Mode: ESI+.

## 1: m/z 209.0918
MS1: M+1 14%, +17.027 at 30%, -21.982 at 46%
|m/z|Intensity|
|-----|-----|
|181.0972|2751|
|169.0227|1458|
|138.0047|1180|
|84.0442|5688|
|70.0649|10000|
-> Ion formula C10H13N2O3+; adduct and structure open. Likely class: Carboxylic acids and derivatives. Confidence 1.00. Elutes at 16.3 min. Energy setting: 50.
Structure candidates for C10H14N2O4 [M+H-H2O]+, most likely first: PyroGlu-Pro, O=C1CCC(C(=O)N2CCCC2C(=O)O)N1: 0.15 | something else: 0.85
Peak assignments: 70.0649 C4H8N+ loss of C6H5NO3 | 84.0442 C4H6NO+ loss of C6H7NO2 | 181.0972 C9H13N2O2+ loss of CO

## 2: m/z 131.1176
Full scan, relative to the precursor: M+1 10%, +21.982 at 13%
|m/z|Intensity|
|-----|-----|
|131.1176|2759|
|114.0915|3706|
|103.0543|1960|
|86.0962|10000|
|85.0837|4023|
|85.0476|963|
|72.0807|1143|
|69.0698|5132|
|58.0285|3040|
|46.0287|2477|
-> C6H15N2O+; most likely C6H14N2O as [M+H]+. No structure assigned. Confidence 0.97. Elutes at 16.3 min. Energy setting: 50.
Structure candidates for C6H14N2O [M+H]+, most likely first: N-(5-aminopentyl)formamide, NCCCCCNC=O: 0.45 | something else: 0.55
Peak assignments: 46.0287 CH4NO+ loss of C5H11N | 58.0285 C2H4NO+ loss of C4H11N | 69.0698 C5H9+ loss of CH6N2O | 72.0807 C4H10N+ loss of C2H5NO | 86.0962 C5H12N+ loss of CH3NO | 114.0915 C6H12NO+ loss of NH3 | 131.1176 precursor

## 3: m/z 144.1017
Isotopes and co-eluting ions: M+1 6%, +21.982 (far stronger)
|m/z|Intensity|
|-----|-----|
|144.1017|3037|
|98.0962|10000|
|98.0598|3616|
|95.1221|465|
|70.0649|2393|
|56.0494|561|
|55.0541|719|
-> Ion formula C7H14NO2+; adduct and structure open. Confidence 1.00. Elutes at 16.3 min. Energy setting: 50.
Peak assignments: 55.0541 C4H7+ loss of C3H7NO2 | 56.0494 C3H6N+ loss of C4H8O2 | 70.0649 C4H8N+ loss of C3H6O2 | 98.0598 C5H8NO+ loss of C2H6O | 98.0962 C6H12N+ loss of CH2O2 | 144.1017 precursor

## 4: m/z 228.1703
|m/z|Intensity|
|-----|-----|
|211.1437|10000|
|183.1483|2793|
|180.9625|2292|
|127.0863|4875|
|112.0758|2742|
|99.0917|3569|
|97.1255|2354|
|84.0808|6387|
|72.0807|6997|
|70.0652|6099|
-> Ion formula C11H22N3O2+; adduct and structure open. Confidence 0.97. Elutes at 16.3 min. Energy setting: 50.
Peak assignments: 70.0652 C4H8N+ loss of C7H14N2O2 | 72.0807 C4H10N+ loss of C7H12N2O2 | 84.0808 C5H10N+ loss of C6H12N2O2 | 99.0917 C5H11N2+ loss of C6H11NO2 | 112.0758 C6H10NO+ loss of C5H12N2O | 127.0863 C6H11N2O+ loss of C5H11NO | 183.1483 C10H19N2O+ loss of CH3NO | 211.1437 C11H19N2O2+ loss of NH3

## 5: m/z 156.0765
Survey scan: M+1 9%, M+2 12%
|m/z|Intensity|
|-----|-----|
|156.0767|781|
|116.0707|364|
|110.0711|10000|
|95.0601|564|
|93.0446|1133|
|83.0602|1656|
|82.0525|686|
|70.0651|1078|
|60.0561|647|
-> Level 2: histidine | C6H9N3O2 | [M+H]+ | C(c1cnc[nH]1)C(N)C(=O)O. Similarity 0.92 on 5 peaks. Elutes at 16.3 min. Energy setting: 50.
Peak assignments: 83.0602 C4H7N2+ (piece *Cc1cnc[nH]1) | 93.0446 C5H5N2+ loss of CH5NO2 | 95.0601 C5H7N2+ loss of CH3NO2 | 110.0711 C5H8N3+ histidine immonium | 156.0767 precursor

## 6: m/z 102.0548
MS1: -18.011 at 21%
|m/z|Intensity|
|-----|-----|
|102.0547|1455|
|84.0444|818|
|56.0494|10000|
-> Ion formula C4H8NO2+; adduct and structure open. May be an in-source fragment. Confidence 1.00. Elutes at 16.3 min. Energy setting: 50.
Peak assignments: 56.0494 C3H6N+ loss of CH2O2 | 84.0444 C4H6NO+ loss of H2O | 102.0547 precursor

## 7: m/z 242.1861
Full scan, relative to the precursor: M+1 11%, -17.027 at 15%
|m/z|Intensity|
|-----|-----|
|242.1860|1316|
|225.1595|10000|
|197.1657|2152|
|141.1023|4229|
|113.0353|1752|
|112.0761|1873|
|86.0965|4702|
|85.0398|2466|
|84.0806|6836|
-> C12H24N3O2+; most likely C12H23N3O2 as [M+H]+. No structure assigned. Confidence 0.72. Elutes at 16.3 min. Energy setting: 50.
Structure candidates for C12H23N3O2 [M+H]+, most likely first: 3-(4-aminobutyl)-6-(2-methylpropyl)piperazine-2,5-dione, CC(C)CC1NC(=O)C(CCCCN)NC1=O: 0.29 | 3-(4-aminobutyl)-6-[(2S)-butan-2-yl]piperazine-2,5-dione, CCC(C)C1NC(=O)C(CCCCN)NC1=O (in silico): 0.10 | something else: 0.61
Peak assignments: 84.0806 C5H10N+ loss of C7H14N2O2 | 85.0398 C3H5N2O+ loss of C9H19NO | 86.0965 C5H12N+ loss of C7H12N2O2 | 112.0761 C6H10NO+ loss of C6H14N2O | 113.0353 C4H5N2O2+ loss of C8H19N | 141.1023 C7H13N2O+ loss of C5H11NO | 225.1595 C12H21N2O2+ loss of NH3 | 242.1860 precursor

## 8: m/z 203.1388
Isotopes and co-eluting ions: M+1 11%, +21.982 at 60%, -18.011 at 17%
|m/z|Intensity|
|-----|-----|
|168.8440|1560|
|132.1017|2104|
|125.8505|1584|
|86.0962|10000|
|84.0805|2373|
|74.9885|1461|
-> C9H19N2O3+; most likely C9H18N2O3 as [M+H]+. No structure assigned. Likely class: Carboxylic acids and derivatives. Confidence 0.95. Elutes at 16.3 min. Energy setting: 50.
Structure candidates for C9H18N2O3 [M+H]+, most likely first: Ala-Leu, CC(C)CC(NC(=O)C(C)N)C(=O)O: 0.38 | Ala-Ile, CCC(C)C(NC(=O)C(C)N)C(=O)O: 0.10 | something else: 0.52
Peak assignments: 84.0805 C5H10N+ loss of C4H9NO3 | 86.0962 C5H12N+ loss of C4H7NO3 | 132.1017 C6H14NO2+ loss of C3H5NO

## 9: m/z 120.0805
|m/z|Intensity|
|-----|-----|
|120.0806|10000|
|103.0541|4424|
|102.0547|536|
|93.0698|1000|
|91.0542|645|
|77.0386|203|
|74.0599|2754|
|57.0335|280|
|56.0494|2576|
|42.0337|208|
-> Ion formula C8H10N+; adduct and structure open. May be an in-source fragment. Confidence 1.00. Elutes at 16.3 min. Energy setting: 50.
Peak assignments: 42.0337 C2H4N+ loss of C6H6 | 56.0494 C3H6N+ loss of C5H4 | 77.0386 C6H5+ loss of C2H5N | 91.0542 C7H7+ loss of CH3N | 93.0698 C7H9+ loss of HCN | 103.0541 C8H7+ loss of NH3 | 120.0806 precursor

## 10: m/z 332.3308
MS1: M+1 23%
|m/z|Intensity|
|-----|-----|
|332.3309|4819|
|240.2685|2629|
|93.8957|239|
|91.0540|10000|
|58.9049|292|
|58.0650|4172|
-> Ion formula C23H42N+; adduct and structure open. Confidence 1.00. Elutes at 16.3 min. Energy setting: 50.
Peak assignments: 58.0650 C3H8N+ | 91.0540 C7H7+ | 240.2685 C16H34N+ loss of C7H8 | 332.3309 precursor

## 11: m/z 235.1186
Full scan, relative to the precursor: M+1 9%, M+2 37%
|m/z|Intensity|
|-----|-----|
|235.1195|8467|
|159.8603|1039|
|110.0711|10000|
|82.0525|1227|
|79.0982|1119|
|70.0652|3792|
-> C11H14N4O2, seen as [M+H]+; assigned to Cyclo(his-pro), O=C1C(Cc2cnc[nH]2)N=C(O)C2CCCN12. Confidence 0.96. Elutes at 16.3 min. Energy setting: 50.
Structure candidates for C11H14N4O2 [M+H]+, most likely first: Cyclo(his-pro), O=C1C(Cc2cnc[nH]2)N=C(O)C2CCCN12: 0.96 | something else: 0.04
Peak assignments: 70.0652 C4H8N+ pyrrolinium (proline/pyrrolidine immonium) | 110.0711 C5H8N3+ histidine immonium | 235.1195 precursor

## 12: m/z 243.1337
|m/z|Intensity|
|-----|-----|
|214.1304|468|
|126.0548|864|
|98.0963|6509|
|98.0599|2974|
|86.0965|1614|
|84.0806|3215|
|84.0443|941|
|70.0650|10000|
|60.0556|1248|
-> C11H19N2O4+; most likely C11H18N2O4 as [M+H]+. No structure assigned. Confidence 0.94. Elutes at 16.3 min. Energy setting: 50.
Peak assignments: 70.0650 C4H8N+ loss of C7H11NO4 | 84.0443 C4H6NO+ loss of C7H13NO3 | 84.0806 C5H10N+ loss of C6H9NO4 | 86.0965 C5H12N+ loss of C6H7NO4 | 98.0599 C5H8NO+ loss of C6H11NO3 | 98.0963 C6H12N+ loss of C5H7NO4 | 126.0548 C6H8NO2+ loss of C5H11NO2

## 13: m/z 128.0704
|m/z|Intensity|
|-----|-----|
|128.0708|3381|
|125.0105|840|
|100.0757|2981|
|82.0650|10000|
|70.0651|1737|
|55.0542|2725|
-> Ion formula C6H10NO2+; adduct and structure open. Confidence 1.00. Elutes at 16.3 min. Energy setting: 50.
Structure candidates, most likely first: O=C(O)C1=NCCCC1 as [M+H]+: 0.31 | Isoguvacine, O=C(O)C1=CCNCC1 as [M+H]+: 0.07 | O=C(O)C1CCC(O)CN1 as [M+H-H2O]+: 0.04 | 4-Methylene-proline, C=C1CNC(C(=O)O)C1 as [M+H]+: 0.04 | something else: 0.54
Peak assignments: 55.0542 C4H7+ loss of C2H3NO2 | 70.0651 C4H8N+ loss of C2H2O2 | 82.0650 C5H8N+ loss of CH2O2 | 100.0757 C5H10NO+ loss of CO | 128.0708 precursor

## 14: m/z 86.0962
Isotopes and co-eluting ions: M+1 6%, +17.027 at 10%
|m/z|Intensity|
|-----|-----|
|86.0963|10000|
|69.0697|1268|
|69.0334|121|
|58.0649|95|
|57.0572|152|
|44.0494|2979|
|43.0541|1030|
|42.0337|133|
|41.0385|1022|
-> Ion formula C5H12N+; adduct and structure open. May be an in-source fragment. Confidence 1.00. Elutes at 16.4 min. Energy setting: 50.
Peak assignments: 41.0385 C3H5+ loss of C2H7N | 42.0337 C2H4N+ loss of C3H8 | 43.0541 C3H7+ loss of C2H5N | 44.0494 C2H6N+ loss of C3H6 | 69.0697 C5H9+ loss of NH3 | 86.0963 precursor

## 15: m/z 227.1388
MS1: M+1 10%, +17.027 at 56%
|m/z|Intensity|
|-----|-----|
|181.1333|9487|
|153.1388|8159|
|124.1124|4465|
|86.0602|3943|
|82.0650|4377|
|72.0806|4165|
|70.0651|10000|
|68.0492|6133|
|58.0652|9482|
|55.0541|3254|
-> C11H19N2O3+; most likely C11H18N2O3 as [M+H]+. No structure assigned. Likely class: Carboxylic acids and derivatives. Confidence 0.93. Elutes at 16.3 min. Energy setting: 50.
Structure candidates for C11H18N2O3 [M+H]+, most likely first: cyclo(L-Leu-L-4-Hyp), CC(C)CC1NC(=O)C2CC(O)CN2C1=O: 0.12 | CC(C)CC1NC(=O)C2C(O)CCN2C1=O: 0.10 | CCC(C)C1NC(=O)C2C(O)CCN2C1=O: 0.07 | CCC(C)C1NC(=O)C2CCC(O)N2C1=O: 0.04 | Staphyloamide A, CCC(C)C1NC(=O)C2(O)CCCN2C1=O: 0.04 | something else: 0.63
Peak assignments: 55.0541 C4H7+ loss of C7H12N2O3 | 58.0652 C3H8N+ loss of C8H11NO3 | 68.0492 C4H6N+ loss of C7H13NO3 | 70.0651 C4H8N+ loss of C7H11NO3 | 72.0806 C4H10N+ loss of C7H9NO3 | 82.0650 C5H8N+ loss of C6H11NO3 | 86.0602 C4H8NO+ loss of C7H11NO2 | 124.1124 C8H14N+ loss of C3H5NO3 | 153.1388 C9H17N2+ loss of C2H2O3 | 181.1333 C10H17N2O+ loss of CH2O2

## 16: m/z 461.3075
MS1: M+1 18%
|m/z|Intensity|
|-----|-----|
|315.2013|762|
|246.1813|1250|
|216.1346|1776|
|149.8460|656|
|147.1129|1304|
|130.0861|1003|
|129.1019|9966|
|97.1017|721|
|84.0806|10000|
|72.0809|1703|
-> C20H41N6O6+; most likely C20H40N6O6 as [M+H]+. No structure assigned. Likely class: Polypeptides. Confidence 0.99. Elutes at 16.3 min. Energy setting: 50.
Structure candidates for C20H40N6O6 [M+H]+, most likely first: CC(C)C(NC(=O)C(CCCCN)NC(=O)C(N)CO)C(=O)NC(CCCCN)C(=O)O (in silico): 0.19 | something else: 0.81
Peak assignments: 72.0809 C4H10N+ | 84.0806 C5H10N+ | 97.1017 C7H13+ | 129.1019 C6H13N2O+ | 130.0861 C6H12NO2+ | 147.1129 C6H15N2O2+ | 216.1346 C9H18N3O3+ | 246.1813 C11H24N3O3+ | 315.2013 C14H27N4O4+ loss of C6H14N2O2

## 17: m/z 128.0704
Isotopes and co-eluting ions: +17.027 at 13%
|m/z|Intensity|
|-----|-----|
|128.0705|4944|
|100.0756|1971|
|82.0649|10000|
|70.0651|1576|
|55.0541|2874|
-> Ion formula C6H10NO2+; adduct and structure open. Confidence 1.00. Elutes at 16.4 min. Energy setting: 50.
Structure candidates, most likely first: O=C(O)C1=NCCCC1 as [M+H]+: 0.31 | Isoguvacine, O=C(O)C1=CCNCC1 as [M+H]+: 0.07 | O=C(O)C1CCC(O)CN1 as [M+H-H2O]+: 0.04 | 4-Methylene-proline, C=C1CNC(C(=O)O)C1 as [M+H]+: 0.04 | something else: 0.54
Peak assignments: 55.0541 C4H7+ loss of C2H3NO2 | 70.0651 C4H8N+ loss of C2H2O2 | 82.0649 C5H8N+ loss of CH2O2 | 100.0756 C5H10NO+ loss of CO | 128.0705 precursor

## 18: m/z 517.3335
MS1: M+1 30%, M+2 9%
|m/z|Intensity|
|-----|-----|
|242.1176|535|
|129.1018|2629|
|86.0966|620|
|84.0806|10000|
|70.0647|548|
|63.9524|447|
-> Ion formula C23H45N6O7+; adduct and structure open. Likely class: Polypeptides. Confidence 1.00. Elutes at 16.3 min. Energy setting: 50.
Peak assignments: 70.0647 C4H8N+ | 84.0806 C5H10N+ | 86.0966 C5H12N+ | 129.1018 C6H13N2O+ | 242.1176 C15H16NO2+

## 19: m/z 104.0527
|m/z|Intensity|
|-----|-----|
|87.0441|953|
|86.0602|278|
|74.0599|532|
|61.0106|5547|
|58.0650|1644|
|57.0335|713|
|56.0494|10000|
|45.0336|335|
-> Ion formula C4H10NS+; adduct and structure open. May be an in-source fragment. Confidence 1.00. Elutes at 16.3 min. Energy setting: 50.
Peak assignments: 56.0494 C3H6N+ loss of CH4S | 58.0650 C3H8N+ loss of CH2S | 61.0106 C2H5S+ loss of C2H5N

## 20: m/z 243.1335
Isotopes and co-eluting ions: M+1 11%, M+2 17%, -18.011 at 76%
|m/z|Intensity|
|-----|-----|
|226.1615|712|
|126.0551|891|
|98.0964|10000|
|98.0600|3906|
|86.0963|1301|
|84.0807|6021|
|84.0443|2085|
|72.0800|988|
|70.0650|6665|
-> Ion formula C11H19N2O4+; adduct and structure open. Confidence 0.99. Elutes at 16.4 min. Energy setting: 50.
Peak assignments: 70.0650 C4H8N+ loss of C7H11NO4 | 72.0800 C4H10N+ loss of C7H9NO4 | 84.0443 C4H6NO+ loss of C7H13NO3 | 84.0807 C5H10N+ loss of C6H9NO4 | 86.0963 C5H12N+ loss of C6H7NO4 | 98.0600 C5H8NO+ loss of C6H11NO3 | 98.0964 C6H12N+ loss of C5H7NO4 | 126.0551 C6H8NO2+ loss of C5H11NO2

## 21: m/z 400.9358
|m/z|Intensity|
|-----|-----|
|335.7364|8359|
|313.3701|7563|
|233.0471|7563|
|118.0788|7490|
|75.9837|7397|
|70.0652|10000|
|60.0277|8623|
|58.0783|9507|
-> No confident match or formula. Elutes at 16.3 min. Energy setting: 50.

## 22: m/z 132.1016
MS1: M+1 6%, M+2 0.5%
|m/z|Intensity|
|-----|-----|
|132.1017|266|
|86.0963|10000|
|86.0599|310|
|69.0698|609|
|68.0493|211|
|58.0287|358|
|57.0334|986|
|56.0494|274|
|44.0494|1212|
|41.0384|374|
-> Level 3: C6H13NO2 | [M+H]+ | Leucine or isomer | CC(C)CC(N)C(=O)O Could also be Norleucine (CCCCC(N)C(=O)O). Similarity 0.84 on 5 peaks. Elutes at 16.3 min. Energy setting: 50.
Peak assignments: 41.0384 C3H5+ loss of C3H9NO2 | 44.0494 C2H6N+ loss of C4H8O2 | 69.0698 C5H9+ loss of CH5NO2 | 86.0963 C5H12N+ loss of CH2O2 | 132.1017 precursor

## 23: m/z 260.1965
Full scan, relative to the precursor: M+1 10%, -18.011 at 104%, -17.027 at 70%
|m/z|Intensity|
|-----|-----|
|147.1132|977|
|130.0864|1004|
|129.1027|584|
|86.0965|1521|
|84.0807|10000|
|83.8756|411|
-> [M+H]+ of H-Lys-Leu-OH (C12H25N3O3); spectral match. C(=O)(NC(CC(C)C)C(=O)O)C(N)CCCCN The spectrum does not separate it from Lysyl-Isoleucine (CCC(C)C(NC(=O)C(N)CCCCN)C(=O)O). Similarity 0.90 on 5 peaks. Elutes at 16.3 min. Energy setting: 50.
Peak assignments: 84.0807 C5H10N+ loss of C7H16N2O3 | 86.0965 C5H12N+ loss of C7H14N2O3 | 129.1027 C6H13N2O+ loss of C6H13NO2 | 130.0864 C6H12NO2+ loss of C6H14N2O | 147.1132 C6H15N2O2+ loss of C6H11NO

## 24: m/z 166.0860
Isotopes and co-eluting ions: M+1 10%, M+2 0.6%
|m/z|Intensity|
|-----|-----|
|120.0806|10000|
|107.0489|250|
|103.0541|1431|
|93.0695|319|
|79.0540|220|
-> Phenylalanine, C9H11NO2, [M+H]+, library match (level 2). SMILES C(c1ccccc1)C(N)C(=O)O. Elutes at 16.3 min. Energy setting: 50.
Peak assignments: 79.0540 C6H7+ loss of C3H5NO2 | 93.0695 C7H9+ loss of C2H3NO2 | 103.0541 C8H7+ loss of CH5NO2 | 107.0489 C7H7O+ loss of C2H5NO | 120.0806 C8H10N+ loss of CH2O2

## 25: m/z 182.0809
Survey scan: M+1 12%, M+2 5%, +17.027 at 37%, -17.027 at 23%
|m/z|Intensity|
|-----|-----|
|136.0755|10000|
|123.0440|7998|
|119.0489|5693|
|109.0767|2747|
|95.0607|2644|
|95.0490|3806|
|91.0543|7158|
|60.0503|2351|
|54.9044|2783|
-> C9H11NO3, [M+H]+: Tyrosine or an isomer (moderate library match). NC(Cc1ccc(O)cc1)C(=O)O. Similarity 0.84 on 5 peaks. Elutes at 16.3 min. Energy setting: 50.
Peak assignments: 91.0543 C7H7+ loss of C2H5NO3 | 95.0490 C6H7O+ loss of C3H5NO2 | 119.0489 C8H7O+ loss of CH5NO2 | 123.0440 C7H7O2+ loss of C2H5NO | 136.0755 C8H10NO+ loss of CH2O2

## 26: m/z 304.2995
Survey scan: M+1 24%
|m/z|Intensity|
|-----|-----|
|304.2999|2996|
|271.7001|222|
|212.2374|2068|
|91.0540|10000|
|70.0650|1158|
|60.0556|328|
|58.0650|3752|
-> Ion formula C21H38N+; adduct and structure open. Likely class: Benzene and substituted derivatives. Confidence 1.00. Elutes at 16.3 min. Energy setting: 50.
Peak assignments: 58.0650 C3H8N+ | 70.0650 C4H8N+ | 91.0540 C7H7+ | 212.2374 C14H30N+ loss of C7H8 | 304.2999 precursor

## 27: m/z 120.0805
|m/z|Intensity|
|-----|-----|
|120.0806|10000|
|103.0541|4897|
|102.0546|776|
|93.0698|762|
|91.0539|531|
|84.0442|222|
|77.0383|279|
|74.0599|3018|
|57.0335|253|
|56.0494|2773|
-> Ion formula C8H10N+; adduct and structure open. May be an in-source fragment. Confidence 1.00. Elutes at 16.4 min. Energy setting: 50.
Peak assignments: 56.0494 C3H6N+ loss of C5H4 | 77.0383 C6H5+ loss of C2H5N | 91.0539 C7H7+ loss of CH3N | 93.0698 C7H9+ loss of HCN | 103.0541 C8H7+ loss of NH3 | 120.0806 precursor

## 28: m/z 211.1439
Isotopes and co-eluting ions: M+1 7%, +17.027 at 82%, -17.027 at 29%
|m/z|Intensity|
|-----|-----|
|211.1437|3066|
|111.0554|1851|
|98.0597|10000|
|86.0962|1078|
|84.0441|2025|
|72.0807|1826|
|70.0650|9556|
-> Ion formula C11H19N2O2+; adduct and structure open. Likely class: Carboxylic acids and derivatives. Confidence 1.00. Elutes at 16.3 min. Energy setting: 50.
Peak assignments: 70.0650 C4H8N+ loss of C7H11NO2 | 72.0807 C4H10N+ loss of C7H9NO2 | 84.0441 C4H6NO+ loss of C7H13NO | 86.0962 C5H12N+ loss of C6H7NO2 | 98.0597 C5H8NO+ loss of C6H11NO | 111.0554 C5H7N2O+ loss of C6H12O | 211.1437 precursor

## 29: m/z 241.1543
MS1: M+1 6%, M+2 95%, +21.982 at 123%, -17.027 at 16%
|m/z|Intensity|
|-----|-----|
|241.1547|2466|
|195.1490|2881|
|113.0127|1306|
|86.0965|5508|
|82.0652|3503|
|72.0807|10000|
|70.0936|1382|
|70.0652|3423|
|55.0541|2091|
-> Ion formula C12H21N2O3+; adduct and structure open. Confidence 1.00. Elutes at 16.3 min. Energy setting: 50.
Peak assignments: 55.0541 C4H7+ loss of C8H14N2O3 | 70.0652 C4H8N+ loss of C8H13NO3 | 72.0807 C4H10N+ loss of C8H11NO3 | 82.0652 C5H8N+ loss of C7H13NO3 | 86.0965 C5H12N+ loss of C7H9NO3 | 195.1490 C11H19N2O+ loss of CH2O2 | 241.1547 precursor

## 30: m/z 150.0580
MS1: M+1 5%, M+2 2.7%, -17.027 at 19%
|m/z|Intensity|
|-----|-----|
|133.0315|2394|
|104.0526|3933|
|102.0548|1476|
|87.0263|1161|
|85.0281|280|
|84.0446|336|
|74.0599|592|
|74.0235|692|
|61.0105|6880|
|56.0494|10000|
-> [M+H]+, C5H11NO2S, CSCCC(N)C(=O)O, Methionine [level 2] Stereochemistry is not determined. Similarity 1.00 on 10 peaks. Elutes at 16.4 min. Energy setting: 50.
Peak assignments: 56.0494 C3H6N+ loss of C2H6O2S | 61.0105 C2H5S+ loss of C3H7NO2 | 74.0235 C2H4NO2+ loss of C3H8S | 74.0599 C3H8NO+ loss of C2H4OS | 84.0446 C4H6NO+ loss of CH6OS | 85.0281 C4H5O2+ loss of CH7NS | 87.0263 C4H7S+ loss of CH5NO2 | 102.0548 C4H8NO2+ loss of CH4S | 104.0526 C4H10NS+ loss of CH2O2 | 133.0315 C5H9O2S+ loss of NH3

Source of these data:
Acquired on: Thermo Orbitrap Exploris 240
Sample: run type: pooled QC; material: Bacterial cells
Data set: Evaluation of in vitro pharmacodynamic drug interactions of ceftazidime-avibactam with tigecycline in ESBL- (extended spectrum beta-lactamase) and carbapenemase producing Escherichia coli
